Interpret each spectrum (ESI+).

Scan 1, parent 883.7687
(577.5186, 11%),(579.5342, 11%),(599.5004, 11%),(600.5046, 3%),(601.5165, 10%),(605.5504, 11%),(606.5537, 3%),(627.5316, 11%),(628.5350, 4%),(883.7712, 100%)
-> C55H104NaO6+; most likely C55H104O6 as [M+Na]+. No structure assigned. Confidence 0.99. tR 28.6 min.
Peak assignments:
577.5186 C37H69O4+
579.5342 C37H71O4+
599.5004 C37H68NaO4+
605.5504 C39H73O4+
627.5316 C39H72NaO4+
883.7712 C55H104NaO6+ precursor

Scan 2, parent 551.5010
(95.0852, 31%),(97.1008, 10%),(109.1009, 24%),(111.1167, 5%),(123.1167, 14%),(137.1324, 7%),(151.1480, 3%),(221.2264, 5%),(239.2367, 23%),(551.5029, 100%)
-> The ion is C35H67O4+. Confidence 1.00. tR 28.1 min.
Peak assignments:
95.0852 C7H11+
97.1008 C7H13+
109.1009 C8H13+
111.1167 C8H15+
123.1167 C9H15+
137.1324 C10H17+
151.1480 C11H19+
221.2264 C16H29+
239.2367 C16H31O+
551.5029 C35H67O4+ precursor

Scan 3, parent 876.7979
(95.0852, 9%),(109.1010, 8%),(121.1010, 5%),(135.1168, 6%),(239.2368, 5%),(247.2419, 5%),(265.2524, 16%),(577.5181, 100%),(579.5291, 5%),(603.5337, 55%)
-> triacylglycerol; TG 52:2; C55H102O6; [M+NH4]+. Sum composition; the individual chains are not resolved. tR 29.2 min.
Peak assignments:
95.0852 C7H11+
109.1010 C8H13+
121.1010 C9H13+
135.1168 C10H15+
239.2368 C16H31O+
247.2419 C18H31+
265.2524 C18H33O+
577.5181 C37H69O4+
603.5337 C39H71O4+

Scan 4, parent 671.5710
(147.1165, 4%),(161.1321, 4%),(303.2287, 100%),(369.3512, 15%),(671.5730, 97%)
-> Tentative: CE 18:2 (C45H76O2, [M+Na]+). The chain is known only by its carbons and double bonds. tR 28.3 min.
Peak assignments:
161.1321 C12H17+
303.2287 C18H32NaO2+
369.3512 C27H45+
671.5730 C45H76NaO2+ precursor

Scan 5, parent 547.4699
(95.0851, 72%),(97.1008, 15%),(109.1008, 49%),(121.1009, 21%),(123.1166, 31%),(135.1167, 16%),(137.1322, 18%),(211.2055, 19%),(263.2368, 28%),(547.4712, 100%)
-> The ion is C35H63O4+. Class: Glycerolipids. Confidence 0.97. tR 27.1 min.
Peak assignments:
95.0851 C7H11+
97.1008 C7H13+
109.1008 C8H13+
121.1009 C9H13+
123.1166 C9H15+
135.1167 C10H15+
137.1322 C10H17+
211.2055 C14H27O+
263.2368 C18H31O+
547.4712 C35H63O4+ precursor

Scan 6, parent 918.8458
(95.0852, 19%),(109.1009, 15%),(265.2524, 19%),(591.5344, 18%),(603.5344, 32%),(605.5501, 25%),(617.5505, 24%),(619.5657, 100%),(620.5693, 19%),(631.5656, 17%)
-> triacylglycerol; TG 55:2; C58H108O6; [M+NH4]+. tR 28.7 min.
Peak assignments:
95.0852 C7H11+
109.1009 C8H13+
265.2524 C18H33O+
591.5344 C38H71O4+
603.5344 C39H71O4+
605.5501 C39H73O4+
617.5505 C40H73O4+
619.5657 C40H75O4+
631.5656 C41H75O4+

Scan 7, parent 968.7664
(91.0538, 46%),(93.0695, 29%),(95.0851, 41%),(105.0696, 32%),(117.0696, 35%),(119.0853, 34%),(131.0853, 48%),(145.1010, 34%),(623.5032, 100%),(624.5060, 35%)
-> triacylglycerol; TG 60:12; C63H98O6; [M+NH4]+. Sum composition; the individual chains are not resolved. tR 26.5 min.
Peak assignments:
91.0538 C7H7+
93.0695 C7H9+
95.0851 C7H11+
105.0696 C8H9+
117.0696 C9H9+
119.0853 C9H11+
131.0853 C10H11+
145.1010 C11H13+
623.5032 C41H67O4+

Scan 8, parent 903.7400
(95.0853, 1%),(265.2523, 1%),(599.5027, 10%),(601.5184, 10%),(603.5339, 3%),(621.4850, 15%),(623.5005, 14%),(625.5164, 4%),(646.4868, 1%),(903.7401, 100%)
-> C57H100NaO6+; most likely C57H100O6 as [M+Na]+. No structure assigned. Class: Glycerolipids. Confidence 0.98. tR 27.3 min.
Peak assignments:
95.0853 C7H11+
265.2523 C18H33O+
599.5027 C39H67O4+
601.5184 C39H69O4+
903.7401 C57H100NaO6+ precursor

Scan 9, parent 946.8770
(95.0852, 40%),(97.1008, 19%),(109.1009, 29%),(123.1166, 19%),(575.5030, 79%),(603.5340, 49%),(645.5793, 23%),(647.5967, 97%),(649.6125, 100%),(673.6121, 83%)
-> [M+NH4]+ of TG 57:2, C60H112O6 (rule-based lipid annotation). Sum composition; the individual chains are not resolved. tR 29.2 min.
Peak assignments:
95.0852 C7H11+
97.1008 C7H13+
109.1009 C8H13+
123.1166 C9H15+
575.5030 C37H67O4+
603.5340 C39H71O4+
645.5793 C42H77O4+
647.5967 C42H79O4+
649.6125 C42H81O4+
673.6121 C44H81O4+

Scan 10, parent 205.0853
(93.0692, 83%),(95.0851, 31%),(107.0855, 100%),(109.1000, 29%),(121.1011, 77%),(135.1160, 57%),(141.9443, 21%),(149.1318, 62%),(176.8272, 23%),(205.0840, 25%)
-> The ion is C12H13O3+. Confidence 0.97. tR 28.8 min.
Peak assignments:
93.0692 C7H9+ loss of C5H4O3
107.0855 C8H11+ loss of C4H2O3
121.1011 C9H13+ loss of C3O3
205.0840 C12H13O3+ precursor

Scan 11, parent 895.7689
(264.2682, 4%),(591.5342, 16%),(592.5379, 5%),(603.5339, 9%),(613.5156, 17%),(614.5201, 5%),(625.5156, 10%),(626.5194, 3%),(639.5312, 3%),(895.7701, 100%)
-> C56H104NaO6+; most likely C56H104O6 as [M+Na]+. No structure assigned. Confidence 0.99. tR 28.3 min.
Peak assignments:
591.5342 C38H71O4+
625.5156 C39H70NaO4+
639.5312 C40H72NaO4+
895.7701 C56H104NaO6+ precursor

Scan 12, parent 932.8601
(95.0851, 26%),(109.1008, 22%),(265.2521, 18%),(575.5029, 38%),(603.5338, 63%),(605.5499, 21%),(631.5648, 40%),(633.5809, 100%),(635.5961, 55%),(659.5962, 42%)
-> Lipid: TG 56:2 (C59H110O6, [M+NH4]+). tR 29.0 min.
Peak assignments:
95.0851 C7H11+
109.1008 C8H13+
265.2521 C18H33O+
575.5029 C37H67O4+
603.5338 C39H71O4+
605.5499 C39H73O4+
631.5648 C41H75O4+
633.5809 C41H77O4+
635.5961 C41H79O4+
659.5962 C43H79O4+

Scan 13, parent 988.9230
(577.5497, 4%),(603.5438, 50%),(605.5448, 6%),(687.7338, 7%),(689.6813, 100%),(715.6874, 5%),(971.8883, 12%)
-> The ion is C63H122NO6+. Confidence 0.95. tR 29.9 min.
Peak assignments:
687.7338 C48H95O+
689.6813 C46H89O3+

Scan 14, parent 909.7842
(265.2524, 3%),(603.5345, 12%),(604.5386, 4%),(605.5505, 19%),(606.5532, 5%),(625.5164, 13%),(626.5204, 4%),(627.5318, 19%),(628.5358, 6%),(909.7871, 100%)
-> C57H106NaO6+; most likely C57H106O6 as [M+Na]+. No structure assigned. Confidence 0.96. tR 28.5 min.
Peak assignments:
265.2524 C18H33O+
603.5345 C39H71O4+
605.5505 C39H73O4+
625.5164 C39H70NaO4+
909.7871 C57H106NaO6+ precursor

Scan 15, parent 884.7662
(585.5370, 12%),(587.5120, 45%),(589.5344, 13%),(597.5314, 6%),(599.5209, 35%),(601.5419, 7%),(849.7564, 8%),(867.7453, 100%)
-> The ion is C56H102NO6+. Confidence 0.96. tR 27.0 min.
Peak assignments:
599.5209 C36H71O6+
867.7453 C56H99O6+ loss of NH3

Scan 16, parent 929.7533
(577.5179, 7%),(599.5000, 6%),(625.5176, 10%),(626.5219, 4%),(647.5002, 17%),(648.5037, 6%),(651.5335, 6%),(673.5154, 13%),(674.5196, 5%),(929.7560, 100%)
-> Tentative composition C59H102NaO6+. tR 27.5 min.
Peak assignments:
673.5154 C43H70NaO4+
929.7560 C59H102NaO6+ precursor

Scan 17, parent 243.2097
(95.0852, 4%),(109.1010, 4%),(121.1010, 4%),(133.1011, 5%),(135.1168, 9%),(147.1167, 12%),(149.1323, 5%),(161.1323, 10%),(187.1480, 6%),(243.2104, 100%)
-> The ion is C18H27+. Confidence 1.00. tR 28.4 min.
Peak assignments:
95.0852 C7H11+ loss of C11H16
109.1010 C8H13+ loss of C10H14
121.1010 C9H13+ loss of C9H14
133.1011 C10H13+ loss of C8H14
135.1168 C10H15+ loss of C8H12
147.1167 C11H15+ loss of C7H12
149.1323 C11H17+ loss of C7H10
161.1323 C12H17+ loss of C6H10
187.1480 C14H19+ loss of C4H8
243.2104 C18H27+ precursor

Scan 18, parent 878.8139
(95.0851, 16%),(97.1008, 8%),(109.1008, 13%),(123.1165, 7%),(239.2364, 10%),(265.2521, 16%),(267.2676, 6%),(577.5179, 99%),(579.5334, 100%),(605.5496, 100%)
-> triacylglycerol; TG 52:1; C55H104O6; [M+NH4]+. tR 28.6 min.
Peak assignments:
95.0851 C7H11+
97.1008 C7H13+
109.1008 C8H13+
123.1165 C9H15+
239.2364 C16H31O+
265.2521 C18H33O+
267.2676 C18H35O+
577.5179 C37H69O4+
579.5334 C37H71O4+
605.5496 C39H73O4+

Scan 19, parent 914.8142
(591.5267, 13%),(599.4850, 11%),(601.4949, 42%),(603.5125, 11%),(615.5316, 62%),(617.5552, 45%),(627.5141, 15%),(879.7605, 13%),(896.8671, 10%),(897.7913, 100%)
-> The ion is C58H108NO6+. Confidence 0.99. tR 27.9 min.
Peak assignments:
615.5316 C40H71O4+
897.7913 C58H105O6+ loss of NH3

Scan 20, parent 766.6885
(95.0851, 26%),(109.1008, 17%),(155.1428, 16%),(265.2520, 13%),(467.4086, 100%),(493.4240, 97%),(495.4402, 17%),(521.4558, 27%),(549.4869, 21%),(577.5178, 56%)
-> triacylglycerol; TG 44:1; C47H88O6; [M+NH4]+. tR 26.6 min.
Peak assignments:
95.0851 C7H11+
109.1008 C8H13+
155.1428 C10H19O+
265.2520 C18H33O+
467.4086 C29H55O4+
493.4240 C31H57O4+
495.4402 C31H59O4+
521.4558 C33H61O4+
549.4869 C35H65O4+
577.5178 C37H69O4+ loss of C10H23NO2

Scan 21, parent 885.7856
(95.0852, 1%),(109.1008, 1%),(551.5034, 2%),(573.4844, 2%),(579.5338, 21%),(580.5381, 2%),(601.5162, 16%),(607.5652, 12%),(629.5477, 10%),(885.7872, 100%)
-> C55H106NaO6+; most likely C55H106O6 as [M+Na]+. No structure assigned. Class: Glycerolipids. Confidence 0.99. tR 29.1 min.
Peak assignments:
95.0852 C7H11+
109.1008 C8H13+
551.5034 C35H67O4+
573.4844 C35H66NaO4+
601.5162 C37H70NaO4+
629.5477 C39H74NaO4+
885.7872 C55H106NaO6+ precursor

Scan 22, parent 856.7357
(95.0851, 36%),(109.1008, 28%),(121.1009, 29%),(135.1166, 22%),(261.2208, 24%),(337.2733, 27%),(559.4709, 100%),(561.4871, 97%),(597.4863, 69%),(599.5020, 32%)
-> [M+NH4]+ of TG 51:5, C54H94O6 (rule-based lipid annotation). Only the total of carbons and double bonds is known. tR 26.6 min.
Peak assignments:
95.0851 C7H11+
109.1008 C8H13+
121.1009 C9H13+
135.1166 C10H15+
261.2208 C18H29O+
337.2733 C21H37O3+
559.4709 C36H63O4+
561.4871 C36H65O4+
597.4863 C39H65O4+
599.5020 C39H67O4+

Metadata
Sample origin: Homo sapiens
Acquired on: LTQ Velos ETD
Sample: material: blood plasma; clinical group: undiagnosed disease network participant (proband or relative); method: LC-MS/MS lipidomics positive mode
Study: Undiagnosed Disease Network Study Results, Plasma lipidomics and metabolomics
